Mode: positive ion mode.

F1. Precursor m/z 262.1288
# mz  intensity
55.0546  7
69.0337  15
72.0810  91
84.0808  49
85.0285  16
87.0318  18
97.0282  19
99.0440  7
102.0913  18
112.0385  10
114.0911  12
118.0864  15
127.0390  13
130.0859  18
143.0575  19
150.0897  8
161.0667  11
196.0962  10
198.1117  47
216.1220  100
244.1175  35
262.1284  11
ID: The ion is C11H20NO6+. Class: Carboxylic acids and derivatives.
Assigned peaks: 262.1284: C11H20NO6+ precursor | 244.1175: C11H18NO5+ (H2O lost) | 216.1220: C10H18NO4+ (CH2O2 lost) | 198.1117: C10H16NO3+ (CH2O2 + H2O lost) | 196.0962: C10H14NO3+ (CH6O3 lost) | 130.0859: C6H12NO2+ (C5H8O4 lost) | 127.0390: C6H7O3+ (C5H13NO3 lost) | 118.0864: C5H12NO2+ (C6H8O4 lost) | 114.0911: C6H12NO+ (C5H8O5 lost) | 112.0385: C5H6NO2+ (C6H14O4 lost) | 102.0913: C5H12NO+ (C6H8O5 lost) | 99.0440: C5H7O2+ (C6H13NO4 lost) | 97.0282: C5H5O2+ (C6H15NO4 lost) | 85.0285: C4H5O2+ (C7H15NO4 lost) | 84.0808: C5H10N+ (C6H10O6 lost) | 72.0810: C4H10N+ (C7H10O6 lost) | 69.0337: C4H5O+ (C7H15NO5 lost) | 55.0546: C4H7+

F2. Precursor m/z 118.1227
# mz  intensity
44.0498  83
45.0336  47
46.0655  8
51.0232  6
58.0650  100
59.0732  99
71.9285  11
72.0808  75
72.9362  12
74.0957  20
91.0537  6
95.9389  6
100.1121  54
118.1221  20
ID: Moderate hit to N,N-Diethylethanolamine, CCN(CC)CCO; C6H15NO as [M+H]+. The formula is firmer than the structure. Class: Organic nitrogen compounds / Organonitrogen compounds. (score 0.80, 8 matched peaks).
Assigned peaks: 118.1221: C6H16NO+ precursor | 100.1121: C6H14N+ (H2O lost) | 74.0957: C4H12N+ (C2H4O lost) | 72.0808: C4H10N+ (C2H6O lost) | 58.0650: C3H8N+ (C3H8O lost) | 46.0655: C2H8N+ (C4H8O lost) | 45.0336: C2H5O+ (C4H11N lost) | 44.0498: C2H6N+ (C4H10O lost)

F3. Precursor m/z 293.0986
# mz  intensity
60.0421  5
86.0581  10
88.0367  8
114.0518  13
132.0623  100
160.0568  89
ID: No annotation.

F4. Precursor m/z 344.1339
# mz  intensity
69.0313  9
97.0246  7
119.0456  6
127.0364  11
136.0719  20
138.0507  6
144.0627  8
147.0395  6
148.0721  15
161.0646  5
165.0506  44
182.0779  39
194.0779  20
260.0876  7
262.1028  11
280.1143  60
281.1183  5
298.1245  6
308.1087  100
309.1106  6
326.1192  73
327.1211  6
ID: Not annotated.

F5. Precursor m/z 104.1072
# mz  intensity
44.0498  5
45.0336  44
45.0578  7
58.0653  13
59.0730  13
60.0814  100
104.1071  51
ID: C5H14NO, seen as [M]+. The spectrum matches Choline, C[N+](C)(C)CCO (MSI level 2). Belongs to Organic nitrogen compounds / Organonitrogen compounds. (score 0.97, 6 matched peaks).
Assigned peaks: 104.1071: C5H14NO+ precursor | 60.0814: C3H10N+ protonated trimethylamine | 58.0653: C3H8N+ dimethyliminium | 45.0336: C2H5O+ (C3H9N lost) | 44.0498: C2H6N+ (C3H8O lost)

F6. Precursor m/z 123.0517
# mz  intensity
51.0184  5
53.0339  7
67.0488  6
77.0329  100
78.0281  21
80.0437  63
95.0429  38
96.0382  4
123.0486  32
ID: Not annotated.

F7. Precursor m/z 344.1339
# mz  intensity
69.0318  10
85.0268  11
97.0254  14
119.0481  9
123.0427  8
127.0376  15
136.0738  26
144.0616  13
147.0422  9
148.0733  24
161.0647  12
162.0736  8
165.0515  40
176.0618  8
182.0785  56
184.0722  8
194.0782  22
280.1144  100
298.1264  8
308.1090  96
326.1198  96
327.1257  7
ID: Not annotated.

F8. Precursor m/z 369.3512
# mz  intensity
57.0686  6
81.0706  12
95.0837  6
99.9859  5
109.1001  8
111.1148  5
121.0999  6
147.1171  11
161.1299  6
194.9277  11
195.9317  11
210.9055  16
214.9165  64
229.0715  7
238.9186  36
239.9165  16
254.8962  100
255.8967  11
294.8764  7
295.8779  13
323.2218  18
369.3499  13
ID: No annotation.

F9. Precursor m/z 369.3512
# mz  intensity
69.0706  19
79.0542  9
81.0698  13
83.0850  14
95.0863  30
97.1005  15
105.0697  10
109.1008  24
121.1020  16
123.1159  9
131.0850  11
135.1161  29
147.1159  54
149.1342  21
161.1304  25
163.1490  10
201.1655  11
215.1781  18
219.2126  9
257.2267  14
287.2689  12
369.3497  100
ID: The ion is C27H45+.
Assigned peaks: 369.3497: C27H45+ precursor | 257.2267: C19H29+ (C8H16 lost) | 215.1781: C16H23+ (C11H22 lost) | 147.1159: C11H15+ | 135.1161: C10H15+ | 131.0850: C10H11+ | 123.1159: C9H15+ | 109.1008: C8H13+ | 105.0697: C8H9+ | 97.1005: C7H13+ | 95.0863: C7H11+ | 83.0850: C6H11+ | 81.0698: C6H9+ | 79.0542: C6H7+ | 69.0706: C5H9+

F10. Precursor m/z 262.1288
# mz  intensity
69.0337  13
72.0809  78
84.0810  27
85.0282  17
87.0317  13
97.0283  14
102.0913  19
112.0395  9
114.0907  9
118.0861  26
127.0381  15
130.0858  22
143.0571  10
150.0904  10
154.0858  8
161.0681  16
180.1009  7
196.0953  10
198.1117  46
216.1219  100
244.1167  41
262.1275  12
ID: The ion is C11H20NO6+. Class: Carboxylic acids and derivatives.
Assigned peaks: 262.1275: C11H20NO6+ precursor | 244.1167: C11H18NO5+ (H2O lost) | 216.1219: C10H18NO4+ (CH2O2 lost) | 198.1117: C10H16NO3+ (CH2O2 + H2O lost) | 180.1009: C10H14NO2+ (CH6O4 lost) | 154.0858: C8H12NO2+ (C3H8O4 lost) | 150.0904: C9H12NO+ (C2H8O5 lost) | 130.0858: C6H12NO2+ (C5H8O4 lost) | 127.0381: C6H7O3+ (C5H13NO3 lost) | 118.0861: C5H12NO2+ (C6H8O4 lost) | 114.0907: C6H12NO+ (C5H8O5 lost) | 112.0395: C5H6NO2+ (C6H14O4 lost) | 102.0913: C5H12NO+ (C6H8O5 lost) | 97.0283: C5H5O2+ (C6H15NO4 lost) | 85.0282: C4H5O2+ (C7H15NO4 lost) | 84.0810: C5H10N+ (C6H10O6 lost) | 72.0809: C4H10N+ (C7H10O6 lost) | 69.0337: C4H5O+ (C7H15NO5 lost)

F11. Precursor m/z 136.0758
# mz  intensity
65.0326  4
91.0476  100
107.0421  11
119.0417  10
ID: Unassigned.

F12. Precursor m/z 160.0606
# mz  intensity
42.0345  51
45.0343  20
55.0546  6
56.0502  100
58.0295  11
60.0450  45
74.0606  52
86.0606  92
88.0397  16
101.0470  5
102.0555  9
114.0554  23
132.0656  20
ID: Likely formula C6H9NO4 ([M+H]+, ion C6H10NO4+). Class: Carboxylic acids and derivatives.
Assigned peaks: 132.0656: C5H10NO3+ (CO lost) | 114.0554: C5H8NO2+ (CH2O2 lost) | 102.0555: C4H8NO2+ (C2H2O2 lost) | 88.0397: C3H6NO2+ (C3H4O2 lost) | 86.0606: C4H8NO+ (C2H2O3 lost) | 74.0606: C3H8NO+ (C3H2O3 lost) | 60.0450: C2H6NO+ (C4H4O3 lost) | 58.0295: C2H4NO+ (C4H6O3 lost) | 56.0502: C3H6N+ (C3H4O4 lost) | 55.0546: C4H7+ (C2H3NO4 lost) | 45.0343: C2H5O+ (C4H5NO3 lost) | 42.0345: C2H4N+ (C4H6O4 lost)
Ranked candidates: 2-(2-oxomorpholin-4-yl)acetic acid, O=C(O)CN1CCOC(=O)C1 as [M+H]+ (32%) | N-(2-hydroxyethyl)iminodiacetic acid, O=C(O)CN(CCO)CC(=O)O as [M+H-H2O]+ (23%) | 4-(2-hydroxyethyl)morpholine-2,5-dione, O=C1CN(CCO)C(=O)CO1 as [M+H]+ (7%) | not listed (38%)

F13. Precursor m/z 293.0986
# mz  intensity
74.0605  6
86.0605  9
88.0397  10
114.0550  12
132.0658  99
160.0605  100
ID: EDTA, C10H16N2O8, [M+H]+, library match (level 2). SMILES C(CN(CC(=O)O)CC(=O)O)N(CC(=O)O)CC(=O)O. Class: Carboxylic acids and derivatives.
Assigned peaks: 160.0605: C6H10NO4+ from *CCN(CC(=O)O)CC(=O)O | 132.0658: C5H10NO3+ (C5H7NO5 lost) | 114.0550: C5H8NO2+ (C5H9NO6 lost) | 88.0397: C3H6NO2+ | 86.0605: C4H8NO+ | 74.0605: C3H8NO+

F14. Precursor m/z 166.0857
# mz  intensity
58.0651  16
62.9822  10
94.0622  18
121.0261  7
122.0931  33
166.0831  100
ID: Unknown.

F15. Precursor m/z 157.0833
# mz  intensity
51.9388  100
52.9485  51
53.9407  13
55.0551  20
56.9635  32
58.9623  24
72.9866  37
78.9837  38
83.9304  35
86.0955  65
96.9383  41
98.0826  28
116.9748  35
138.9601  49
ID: Unassigned.

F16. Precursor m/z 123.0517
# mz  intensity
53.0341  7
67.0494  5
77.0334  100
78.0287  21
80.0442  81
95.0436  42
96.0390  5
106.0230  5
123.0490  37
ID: Unknown.

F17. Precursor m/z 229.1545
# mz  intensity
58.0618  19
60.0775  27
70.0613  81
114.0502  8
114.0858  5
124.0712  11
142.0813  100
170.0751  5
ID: No annotation.

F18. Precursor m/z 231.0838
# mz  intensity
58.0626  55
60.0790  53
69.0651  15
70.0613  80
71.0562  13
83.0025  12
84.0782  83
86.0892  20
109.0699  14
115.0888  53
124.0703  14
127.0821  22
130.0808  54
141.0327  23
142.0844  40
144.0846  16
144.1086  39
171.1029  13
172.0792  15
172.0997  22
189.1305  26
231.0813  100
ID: Unknown.

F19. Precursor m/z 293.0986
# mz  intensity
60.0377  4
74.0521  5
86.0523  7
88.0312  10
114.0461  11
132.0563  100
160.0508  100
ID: EDTA, O=C(O)CN(CCN(CC(=O)O)CC(=O)O)CC(=O)O; C10H16N2O8, [M+H]+. No standard was run. Class: Carboxylic acids and derivatives.
Assigned peaks: 132.0563: C9H8O+• | 114.0461: C9H6+• | 88.0312: C7H4+•
Ranked candidates for C10H16N2O8 [M+H]+: EDTA, O=C(O)CN(CCN(CC(=O)O)CC(=O)O)CC(=O)O (94%) | not listed (6%)

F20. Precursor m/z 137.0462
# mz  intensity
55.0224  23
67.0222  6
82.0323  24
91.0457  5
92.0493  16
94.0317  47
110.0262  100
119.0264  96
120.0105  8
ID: Unknown.

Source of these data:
Species: Homo sapiens
Instrument: 6545 Q-TOF LC/MS
Dataset: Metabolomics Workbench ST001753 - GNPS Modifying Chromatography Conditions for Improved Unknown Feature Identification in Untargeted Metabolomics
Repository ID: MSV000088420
